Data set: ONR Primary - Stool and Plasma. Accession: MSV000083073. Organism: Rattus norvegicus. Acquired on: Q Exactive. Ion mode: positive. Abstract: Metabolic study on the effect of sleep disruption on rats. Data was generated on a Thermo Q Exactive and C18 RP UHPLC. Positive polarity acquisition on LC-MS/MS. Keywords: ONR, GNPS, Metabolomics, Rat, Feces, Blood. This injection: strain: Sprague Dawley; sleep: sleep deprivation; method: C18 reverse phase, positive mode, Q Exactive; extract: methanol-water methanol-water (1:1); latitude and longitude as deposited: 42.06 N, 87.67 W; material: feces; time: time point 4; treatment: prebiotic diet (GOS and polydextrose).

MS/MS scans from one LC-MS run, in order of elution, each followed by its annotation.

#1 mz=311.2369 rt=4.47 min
Very strong, over 50%: [311.237 [precursor]]
Strong, 20 to 50%: [217.159 [C15H21O+ (loss of C7H10)] 253.195 [C19H25+ (loss of C3H6O)] 293.227 [C22H29+ (loss of H2O)]]
Medium, 5 to 20%: [95.086 [C7H11+] 133.101 [C10H13+ (loss of C12H18O)] 145.101 [C11H13+ (loss of C11H18O)] 147.117 [C11H15+ (loss of C11H16O)] 159.117 [C12H15+ (loss of C10H16O)] 187.149 [C14H19+ (loss of C8H12O)] 199.148 [C15H19+ (loss of C7H12O)] 201.164 [C15H21+ (loss of C7H10O)] 203.143 [C14H19O+ (loss of C8H12)] 241.196 [C18H25+ (loss of C4H6O)]]
ID: The ion is C22H31O+.
Candidates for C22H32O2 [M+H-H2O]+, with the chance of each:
CC(C=O)C1CCC2C3=CC=C4CC(O)CCC4(C)C3CCC21C 0.30
CC#CC1(O)CCC2C3CCC4CC(=O)CCC4(C)C3CCC21C 0.03
not listed 0.67

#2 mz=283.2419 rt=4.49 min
Very strong, over 50%: [283.242 [precursor]]
Medium, 5 to 20%: [81.070 [C6H9+] 95.086 [C7H11+ (loss of C14H20)] 109.101 [C8H13+ (loss of C13H18)] 119.086 [C9H11+ (loss of C12H20)] 121.101 [C9H13+ (loss of C12H18)] 133.101 [C10H13+ (loss of C11H18)] 135.117 [C10H15+ (loss of C11H16)] 145.101 [C11H13+ (loss of C10H18)] 147.117 [C11H15+ (loss of C10H16)] 159.117 [C12H15+ (loss of C9H16)] 173.133 [C13H17+ (loss of C8H14)] 187.148 [C14H19+ (loss of C7H12)] 201.164 [C15H21+ (loss of C6H10)]]
ID: The ion is C21H31+.
Candidates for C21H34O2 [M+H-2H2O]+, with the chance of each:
C=CC1CCC2C3C(O)CC4CC(O)CCC4(C)C3CCC12C 0.06
C=CC1CCC2C3CCC4CC(O)CCC4(C)C3CC(O)C12C 0.06
not listed 0.88

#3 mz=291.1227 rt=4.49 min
Very strong, over 50%: [291.123 [precursor]]
Medium, 5 to 20%: [149.060 [C9H9O2+ (loss of C7H10O3)] 166.086 177.055 [C10H9O3+ (loss of C6H10O2)] 203.106 217.086 [C13H13O3+ (loss of C3H6O2)] 217.122 [C14H17O2+ (loss of C2H2O3)] 245.117 [C15H17O3+ (loss of CH2O2)] 273.112 [C16H17O4+ (loss of H2O)]]
Weak, up to 5%: [57.071 [C4H9+] 81.071 [C6H9+] 105.070 [C8H9+ (loss of C8H10O5)] 178.062 [C10H10O3+•] 259.096 [C15H15O4+ (loss of CH4O)]]
ID: Likely formula C16H18O5 ([M+H]+, ion C16H19O5+).

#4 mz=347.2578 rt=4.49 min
Very strong, over 50%: [255.212 [C19H27+ (loss of C3H8O3)] 329.247 [C22H33O2+ (loss of H2O)]]
Strong, 20 to 50%: [81.071 [C6H9+] 95.086 [C7H11+] 107.086 [C8H11+] 109.102 [C8H13+] 121.101 [C9H13+] 135.117 [C10H15+] 147.117 [C11H15+] 149.133 [C11H17+ (loss of C11H18O3)] 161.133 [C12H17+ (loss of C10H18O3)] 303.195]
Medium, 5 to 20%: [85.066 [C5H9O+] 175.149 [C13H19+ (loss of C9H16O3)]]
ID: The ion is C22H35O3+. Likely class: Steroids and steroid derivatives.
Candidates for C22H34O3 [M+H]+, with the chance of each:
CC1C(=O)OC2CC3C4CCC5CC(O)CCC5(C)C4CCC3(C)C21 0.15
not listed 0.85

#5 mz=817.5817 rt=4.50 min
Very strong, over 50%: [355.263 [C24H35O2+]]
Strong, 20 to 50%: [159.117 [C12H15+] 373.274 [C24H37O3+]]
Medium, 5 to 20%: [81.071 [C6H9+] 135.117 [C10H15+] 145.101 [C11H13+] 147.117 [C11H15+] 161.133 [C12H17+] 173.133 [C13H17+] 213.164 [C16H21+] 319.242 [C24H31+] 337.253 [C24H33O+] 356.267 374.277]
ID: The ion is C48H81O10+. Likely class: Steroids and steroid derivatives.
Candidates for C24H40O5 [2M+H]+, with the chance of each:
Muricholic acid, CC(CCC(=O)O)C1CCC2C3C(O)C(O)C4CC(O)CCC4(C)C3CCC12C 0.30
not listed 0.70

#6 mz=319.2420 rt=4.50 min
Very strong, over 50%: [319.242 [precursor]]
Medium, 5 to 20%: [107.086 [C8H11+] 109.102 [C8H13+] 121.101 [C9H13+ (loss of C15H18)] 159.117 [C12H15+ (loss of C12H16)] 185.133 [C14H17+ (loss of C10H14)] 197.133 [C15H17+ (loss of C9H14)] 209.133 [C16H17+ (loss of C8H14)] 211.148 [C16H19+ (loss of C8H12)] 223.148 [C17H19+ (loss of C7H12)] 225.164 [C17H21+ (loss of C7H10)] 237.164 [C18H21+ (loss of C6H10)] 249.164 [C19H21+ (loss of C5H10)] 263.180 [C20H23+ (loss of C4H8)]]
ID: The ion is C24H31+. Another ion of the same compound would help confirm this.

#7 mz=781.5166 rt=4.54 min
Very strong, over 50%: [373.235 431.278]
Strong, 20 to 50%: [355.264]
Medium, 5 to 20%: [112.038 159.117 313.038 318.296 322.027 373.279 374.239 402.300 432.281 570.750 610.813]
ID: No annotation.

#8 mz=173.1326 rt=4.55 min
Very strong, over 50%: [173.133 [precursor]]
Strong, 20 to 50%: [131.086 [C10H11+ (loss of C3H6)]]
Medium, 5 to 20%: [117.070 [C9H9+ (loss of C4H8)] 145.101 [C11H13+ (loss of C2H4)] 150.015 158.109 [C12H14+•]]
Weak, up to 5%: [81.071 [C6H9+ (loss of C7H8)] 91.055 [C7H7+ (loss of C6H10)] 93.070 [C7H9+ (loss of C6H8)] 105.070 [C8H9+ (loss of C5H8)] 119.086 [C9H11+ (loss of C4H6)] 122.020 132.089 143.086 [C11H11+ (loss of C2H6)]]
ID: The ion is C13H17+.
Candidates, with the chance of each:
4,6,7-trimethyl-1,2,3,4-tetrahydronaphthalen-1-ol, Cc1cc2c(cc1C)C(O)CCC2C as [M+H-H2O]+ 0.05
2,2,4,7-tetramethyl-1,3-dihydroinden-1-ol, Cc1ccc(C)c2c1CC(C)(C)C2O as [M+H-H2O]+ 0.04
1,1,6-Trimethyl-1,2-dihydronaphthalene, Cc1ccc2c(c1)C=CCC2(C)C as [M+H]+ 0.03
not listed 0.88

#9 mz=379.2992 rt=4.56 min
Very strong, over 50%: [379.299 [precursor]]
Strong, 20 to 50%: [109.102 [C8H13+]]
Medium, 5 to 20%: [95.086 [C7H11+] 123.117 [C9H15+] 145.102 [C11H13+] 157.102 [C12H13+] 159.117 [C12H15+] 171.116 [C13H15+] 183.117 [C14H15+ (loss of C13H24O)] 199.148 [C15H19+ (loss of C12H20O)] 211.148 [C16H19+ (loss of C11H20O)] 225.162 253.196 [C19H25+ (loss of C8H14O)] 361.289 [C27H37+ (loss of H2O)]]
ID: The ion is C27H39O+. Likely class: Steroids and steroid derivatives.

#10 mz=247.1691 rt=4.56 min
Very strong, over 50%: [173.133 [C13H17+ (loss of C3H6O2)]]
Strong, 20 to 50%: [215.120 224.125 247.170 [precursor]]
Medium, 5 to 20%: [95.086 [C7H11+ (loss of C9H12O2)] 105.071 [C8H9+ (loss of C8H14O2)] 119.086 [C9H11+ (loss of C7H12O2)] 124.087 131.086 [C10H11+ (loss of C6H12O2)] 187.148 [C14H19+ (loss of C2H4O2)] 201.164 [C15H21+ (loss of CH2O2)] 206.114 229.159 [C16H21O+ (loss of H2O)] 233.131]
ID: The ion is C16H23O2+.

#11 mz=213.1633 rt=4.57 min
Very strong, over 50%: [213.164 [precursor]]
Medium, 5 to 20%: [81.070 [C6H9+ (loss of C10H12)] 83.086 [C6H11+ (loss of C10H10)] 88.077 93.070 [C7H9+ (loss of C9H12)] 105.070 [C8H9+ (loss of C8H12)] 117.070 [C9H9+ (loss of C7H12)] 129.070 [C10H9+ (loss of C6H12)] 131.086 [C10H11+ (loss of C6H10)] 143.086 [C11H11+ (loss of C5H10)] 157.102 [C12H13+ (loss of C4H8)] 171.117 [C13H15+ (loss of C3H6)] 185.133 [C14H17+ (loss of C2H4)] 211.117]
ID: The ion is C16H21+.

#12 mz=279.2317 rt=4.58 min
Very strong, over 50%: [67.055 [C5H7+] 81.071 [C6H9+ (loss of C12H22O2)] 95.086 [C7H11+ (loss of C11H20O2)] 279.233 [precursor]]
Strong, 20 to 50%: [109.102 [C8H13+ (loss of C10H18O2)] 123.117 [C9H15+ (loss of C9H16O2)]]
Medium, 5 to 20%: [69.071 [C5H9+] 93.070 [C7H9+ (loss of C11H22O2)] 107.086 [C8H11+ (loss of C10H20O2)] 113.096 [C7H13O+ (loss of C11H18O)] 121.102 [C9H13+ (loss of C9H18O2)] 137.132 [C10H17+ (loss of C8H14O2)] 149.133 [C11H17+ (loss of C7H14O2)] 173.133]
ID: The ion is C18H31O2+. Likely class: Fatty Acyls.
